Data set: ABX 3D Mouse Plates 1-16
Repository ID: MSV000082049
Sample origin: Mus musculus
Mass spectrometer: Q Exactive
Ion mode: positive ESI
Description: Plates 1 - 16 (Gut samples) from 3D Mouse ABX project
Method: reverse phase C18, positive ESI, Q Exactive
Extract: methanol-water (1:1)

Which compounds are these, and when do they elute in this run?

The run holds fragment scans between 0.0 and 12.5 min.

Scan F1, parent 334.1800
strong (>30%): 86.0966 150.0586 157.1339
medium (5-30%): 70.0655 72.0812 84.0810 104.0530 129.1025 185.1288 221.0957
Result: C14H28N3O4S+; most likely C14H27N3O4S as [M+H]+. No structure assigned. RT = 2.13 min.
Ranked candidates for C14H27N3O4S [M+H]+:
Ala-Ile-Met, CCC(C)C(NC(=O)C(C)N)C(=O)NC(CCSC)C(=O)O (0.30)
Ala-Leu-Met, CSCCC(NC(=O)C(CC(C)C)NC(=O)C(C)N)C(=O)O (0.08)
other (0.62)
Annotated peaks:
221.0957 C8H17N2O3S+
185.1288 C9H17N2O2+
157.1339 C8H17N2O+
150.0586 C5H12NO2S+
129.1025 C6H13N2O+
104.0530 C4H10NS+
86.0966 C5H12N+
84.0810 C5H10N+
72.0812 C4H10N+
70.0655 C4H8N+

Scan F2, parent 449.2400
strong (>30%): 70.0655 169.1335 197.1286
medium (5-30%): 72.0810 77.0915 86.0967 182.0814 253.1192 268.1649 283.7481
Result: C22H33N4O6+; most likely C22H32N4O6 as [M+H]+. No structure assigned. Likely class: Polypeptides. RT = 1.66 min.
Ranked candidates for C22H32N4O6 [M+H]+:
CC(NC(=O)C(NC(=O)C1CCCN1)C(C)C)C(=O)NC(Cc1ccc(O)cc1)C(=O)O (in silico) (0.22)
other (0.78)
Annotated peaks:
268.1649 C13H22N3O3+
253.1192 C12H17N2O4+
197.1286 C10H17N2O2+
182.0814 C9H12NO3+
169.1335 C9H17N2O+
86.0967 C5H12N+
72.0810 C4H10N+
70.0655 C4H8N+

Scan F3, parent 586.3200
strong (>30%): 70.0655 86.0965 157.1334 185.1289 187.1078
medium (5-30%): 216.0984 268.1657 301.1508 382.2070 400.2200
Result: C25H44N7O9+; most likely C25H43N7O9 as [M+H]+. No structure assigned. Likely class: Polypeptides. RT = 1.74 min.
Annotated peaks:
400.2200 C17H30N5O6+
382.2070 C16H32NO9+
268.1657 C13H22N3O3+
216.0984 C8H14N3O4+
187.1078 C8H15N2O3+
185.1289 C9H17N2O2+
157.1334 C8H17N2O+
86.0965 C5H12N+
70.0655 C4H8N+

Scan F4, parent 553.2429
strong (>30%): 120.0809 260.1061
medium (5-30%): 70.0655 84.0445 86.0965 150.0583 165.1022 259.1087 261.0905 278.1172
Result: Composition C24H37N6O7S+; not identified further. Likely class: Polypeptides. RT = 2.01 min.
Annotated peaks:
260.1061 C10H18N3O3S+
259.1087 C14H15N2O3+
165.1022 C9H13N2O+
150.0583 C5H12NO2S+
120.0809 C8H10N+
86.0965 C5H12N+
84.0445 C4H6NO+
70.0655 C4H8N+

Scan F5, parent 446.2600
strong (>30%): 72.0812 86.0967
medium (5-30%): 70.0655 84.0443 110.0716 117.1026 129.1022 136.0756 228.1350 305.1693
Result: C19H36N5O7+; most likely C19H35N5O7 as [M+H]+. No structure assigned. RT = 1.86 min.
Ranked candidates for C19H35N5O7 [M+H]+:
CC(C)CC(NC(=O)C(CO)NC(=O)C(CCC(N)=O)NC(=O)C(N)C(C)C)C(=O)O (in silico) (0.10)
CCC(C)C(NC(=O)C(CO)NC(=O)C(CCC(N)=O)NC(=O)C(N)C(C)C)C(=O)O (in silico) (0.05)
other (0.85)
Annotated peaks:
228.1350 C10H18N3O3+
136.0756 C8H10NO+
129.1022 C6H13N2O+
117.1026 C5H13N2O+
110.0716 C5H8N3+
86.0967 C5H12N+
84.0443 C4H6NO+
72.0812 C4H10N+
70.0655 C4H8N+

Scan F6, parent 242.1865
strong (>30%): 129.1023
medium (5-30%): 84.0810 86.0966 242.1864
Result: Composition C12H24N3O2+; not identified further. Likely class: Carboxylic acids and derivatives. RT = 1.82 min.
Ranked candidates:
isoleucyl-lysine, CCC(C)C(N)C(=O)NC(CCCCN)C(=O)O as [M+H-H2O]+ (0.09)
3-(4-aminobutyl)-6-(2-methylpropyl)piperazine-2,5-dione, CC(C)CC1NC(=O)C(CCCCN)NC1=O as [M+H]+ (0.08)
other (0.83)
Annotated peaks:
242.1864 C12H24N3O2+ (precursor)
129.1023 C6H13N2O+
86.0966 C5H12N+
84.0810 C5H10N+

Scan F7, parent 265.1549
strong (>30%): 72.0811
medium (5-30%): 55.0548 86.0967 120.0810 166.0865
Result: [M+H]+, C14H20N2O3, CC(C)C(N)C(=O)NC(Cc1ccccc1)C(=O)O, Valylphenylalanine [level 2] A positional isomer or stereoisomer could give the same spectrum. RT = 2.04 min.
Annotated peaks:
166.0865 C9H12NO2+ (C5H9NO lost)
120.0810 C8H10N+ phenylalanine immonium
86.0967 C5H12N+
72.0811 C4H10N+ valine immonium
55.0548 C4H7+

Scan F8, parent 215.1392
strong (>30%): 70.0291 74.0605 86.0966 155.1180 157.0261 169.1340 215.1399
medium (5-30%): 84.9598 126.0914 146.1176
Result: Composition C10H19N2O3+; not identified further. RT = 1.53 min.
Annotated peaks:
215.1399 C10H19N2O3+ (precursor)
169.1340 C9H17N2O+ (CH2O2 lost)
155.1180 C8H15N2O+ (C2H4O2 lost)
146.1176 C7H16NO2+ (C3H3NO lost)
126.0914 C7H12NO+ (C3H7NO2 lost)
86.0966 C5H12N+
74.0605 C3H8NO+
70.0291 C3H4NO+

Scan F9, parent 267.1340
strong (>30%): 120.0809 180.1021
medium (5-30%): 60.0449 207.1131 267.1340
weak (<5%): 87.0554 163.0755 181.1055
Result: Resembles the [M+H]+ spectrum of Ser-phe (NC(CO)C(=O)NC(Cc1ccccc1)C(=O)O, m/z 253.1183); the precursor differs by +CH2. 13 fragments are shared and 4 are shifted. Ion C13H19N2O4+, neutral C13H18N2O4. Likely change: one more CH2 (methylated form or homolog). The link is tentative. RT = 2.14 min.
Annotated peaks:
267.1340 C13H19N2O4+ (precursor)
207.1131 C11H15N2O2+ (C2H4O2 lost)
180.1021 C10H14NO2+ (C3H5NO2 lost)
163.0755 C10H11O2+
120.0809 C8H10N+
87.0554 C3H7N2O+
60.0449 C2H6NO+

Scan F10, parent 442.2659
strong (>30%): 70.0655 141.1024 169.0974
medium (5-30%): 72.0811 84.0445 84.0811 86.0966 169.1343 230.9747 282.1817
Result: C20H36N5O6+; most likely C20H35N5O6 as [M+H]+. No structure assigned. Likely class: Polypeptides. RT = 1.57 min.
Ranked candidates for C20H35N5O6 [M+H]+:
CC(C)CC(NC(=O)C(C)NC(=O)C1CCCN1)C(=O)NC(C)C(=O)NC(C)C(=O)O (in silico) (0.11)
CCC(C)C(NC(=O)C(C)NC(=O)C1CCCN1)C(=O)NC(C)C(=O)NC(C)C(=O)O (in silico) (0.05)
other (0.84)
Annotated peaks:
282.1817 C14H24N3O3+
169.1343 C9H17N2O+
169.0974 C8H13N2O2+
141.1024 C7H13N2O+
86.0966 C5H12N+
84.0811 C5H10N+
84.0445 C4H6NO+
72.0811 C4H10N+
70.0655 C4H8N+

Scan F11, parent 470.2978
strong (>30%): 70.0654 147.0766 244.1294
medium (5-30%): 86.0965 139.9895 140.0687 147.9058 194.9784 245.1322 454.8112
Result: C22H40N5O6+; most likely C22H39N5O6 as [M+H]+. No structure assigned. RT = 1.58 min.
Ranked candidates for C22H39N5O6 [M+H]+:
CCC(C)C(NC(=O)C(N)CC(C)C)C(=O)N1CCCC1C(=O)NC(CCC(N)=O)C(=O)O (in silico) (0.07)
CCC(C)C(N)C(=O)NC(C(=O)N1CCCC1C(=O)NC(CCC(N)=O)C(=O)O)C(C)CC (in silico) (0.05)
CCC(C)C(N)C(=O)NC(CC(C)C)C(=O)N1CCCC1C(=O)NC(CCC(N)=O)C(=O)O (in silico) (0.03)
other (0.85)
Annotated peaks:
244.1294 C10H18N3O4+
147.0766 C5H11N2O3+
86.0965 C5H12N+
70.0654 C4H8N+

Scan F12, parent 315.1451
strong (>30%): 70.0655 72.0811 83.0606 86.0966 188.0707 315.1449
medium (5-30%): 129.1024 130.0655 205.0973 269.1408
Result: Composition C16H19N4O3+; not identified further. Likely class: Carboxylic acids and derivatives. RT = 1.38 min.
Annotated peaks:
315.1449 C16H19N4O3+ (precursor)
269.1408 C15H17N4O+ (CH2O2 lost)
205.0973 C11H13N2O2+
188.0707 C11H10NO2+
130.0655 C9H8N+
129.1024 C6H13N2O+
86.0966 C5H12N+
83.0606 C4H7N2+
72.0811 C4H10N+
70.0655 C4H8N+

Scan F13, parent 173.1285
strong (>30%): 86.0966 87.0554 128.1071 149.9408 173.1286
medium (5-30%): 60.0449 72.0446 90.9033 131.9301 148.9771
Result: Composition C8H17N2O2+; not identified further. Likely class: Carboxylic acids and derivatives. RT = 1.55 min.
Annotated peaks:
173.1286 C8H17N2O2+ (precursor)
128.1071 C7H14NO+ (CH3NO lost)
87.0554 C3H7N2O+ (C5H10O lost)
86.0966 C5H12N+ (C3H5NO2 lost)
72.0446 C3H6NO+
60.0449 C2H6NO+

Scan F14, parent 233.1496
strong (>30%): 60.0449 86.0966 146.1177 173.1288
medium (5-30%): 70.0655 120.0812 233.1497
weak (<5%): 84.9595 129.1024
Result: C10H21N2O4+; most likely C10H20N2O4 as [M+H]+. No structure assigned. Likely class: Carboxylic acids and derivatives. RT = 2.06 min.
Ranked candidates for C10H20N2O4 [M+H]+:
CCC(C)C(NC(=O)C(N)CO)C(=O)OC (in silico) (0.12)
other (0.88)
Annotated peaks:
233.1497 C10H21N2O4+ (precursor)
173.1288 C8H17N2O2+ (C2H4O2 lost)
146.1177 C7H16NO2+ (C3H5NO2 lost)
129.1024 C6H13N2O+
120.0812 C8H10N+
86.0966 C5H12N+
70.0655 C4H8N+
60.0449 C2H6NO+

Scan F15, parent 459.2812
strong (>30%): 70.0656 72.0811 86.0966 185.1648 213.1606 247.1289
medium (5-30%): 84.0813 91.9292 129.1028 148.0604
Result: Composition C21H39N4O7+; not identified further. RT = 1.89 min.
Annotated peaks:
247.1289 C10H19N2O5+
213.1606 C11H21N2O2+
185.1648 C10H21N2O+
148.0604 C5H10NO4+
129.1028 C6H13N2O+
86.0966 C5H12N+
84.0813 C5H10N+
72.0811 C4H10N+
70.0656 C4H8N+

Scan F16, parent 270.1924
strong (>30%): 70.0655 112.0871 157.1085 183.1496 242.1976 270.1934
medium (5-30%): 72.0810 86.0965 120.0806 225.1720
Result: Tentative composition C12H24N5O2+. Likely class: Carboxylic acids and derivatives. RT = 1.55 min.
Ranked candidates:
cyclo(L-Leu-Arg), CC(C)CC1NC(=O)C(CCCNC(=N)N)NC1=O as [M+H]+ (0.08)
CCC(C)C(NC(=O)C(N)CCCN=C(N)N)C(=O)O as [M+H-H2O]+ (0.05)
other (0.87)
Annotated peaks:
270.1934 C12H24N5O2+ (precursor)
242.1976 C11H24N5O+ (CO lost)
225.1720 C11H21N4O+ (CH3NO lost)
183.1496 C10H19N2O+ (C2H5N3O lost)
157.1085 C6H13N4O+
120.0806 C8H10N+
112.0871 C5H10N3+
86.0965 C5H12N+
72.0810 C4H10N+
70.0655 C4H8N+

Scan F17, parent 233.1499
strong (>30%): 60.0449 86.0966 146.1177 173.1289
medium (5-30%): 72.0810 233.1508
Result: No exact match. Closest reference: Ser-Ile, CCC(C)C(NC(=O)C(N)CO)C(=O)O ([M+H]+ 219.1339), shifted by +14.0157 (+CH2). (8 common, 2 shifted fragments) So [M+H]+ of C10H20N2O4. Probably one more CH2 (methylated form or homolog); the site is not known. The scaffold is a hypothesis. RT = 1.48 min.
Annotated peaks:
233.1508 C10H21N2O4+ (precursor)
173.1289 C8H17N2O2+ (C2H4O2 lost)
146.1177 C7H16NO2+ (C3H5NO2 lost)
86.0966 C5H12N+
72.0810 C4H10N+
60.0449 C2H6NO+

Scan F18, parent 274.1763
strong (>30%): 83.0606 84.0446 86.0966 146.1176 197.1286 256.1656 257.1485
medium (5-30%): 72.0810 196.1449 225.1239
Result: C12H24N3O4+; most likely C12H23N3O4 as [M+H]+. No structure assigned. RT = 1.79 min.
Ranked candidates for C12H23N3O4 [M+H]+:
COC(=O)C(CC(C)C)NC(=O)C(N)CCC(N)=O (in silico) (0.18)
other (0.82)
Annotated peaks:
256.1656 C12H22N3O3+ (H2O lost)
225.1239 C11H17N2O3+ (CH7NO lost)
197.1286 C10H17N2O2+ (C2H7NO2 lost)
196.1449 C10H18N3O+ (C2H6O3 lost)
146.1176 C7H16NO2+
86.0966 C5H12N+
84.0446 C4H6NO+
83.0606 C4H7N2+
72.0810 C4H10N+

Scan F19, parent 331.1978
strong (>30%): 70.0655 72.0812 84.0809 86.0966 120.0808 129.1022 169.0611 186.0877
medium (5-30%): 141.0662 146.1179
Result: C14H27N4O5+; most likely C14H26N4O5 as [M+H]+. No structure assigned. RT = 2.09 min.
Annotated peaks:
186.0877 C7H12N3O3+
169.0611 C7H9N2O3+
146.1179 C7H16NO2+
141.0662 C6H9N2O2+
129.1022 C6H13N2O+
120.0808 C8H10N+
86.0966 C5H12N+
84.0809 C5H10N+
72.0812 C4H10N+
70.0655 C4H8N+

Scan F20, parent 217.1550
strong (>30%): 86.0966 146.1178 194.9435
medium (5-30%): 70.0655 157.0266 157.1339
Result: C10H21N2O3+; most likely C10H20N2O3 as [M+H]+. No structure assigned. Likely class: Carboxylic acids and derivatives. RT = 1.78 min.
Annotated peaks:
157.1339 C8H17N2O+ (C2H4O2 lost)
146.1178 C7H16NO2+ (C3H5NO lost)
86.0966 C5H12N+
70.0655 C4H8N+
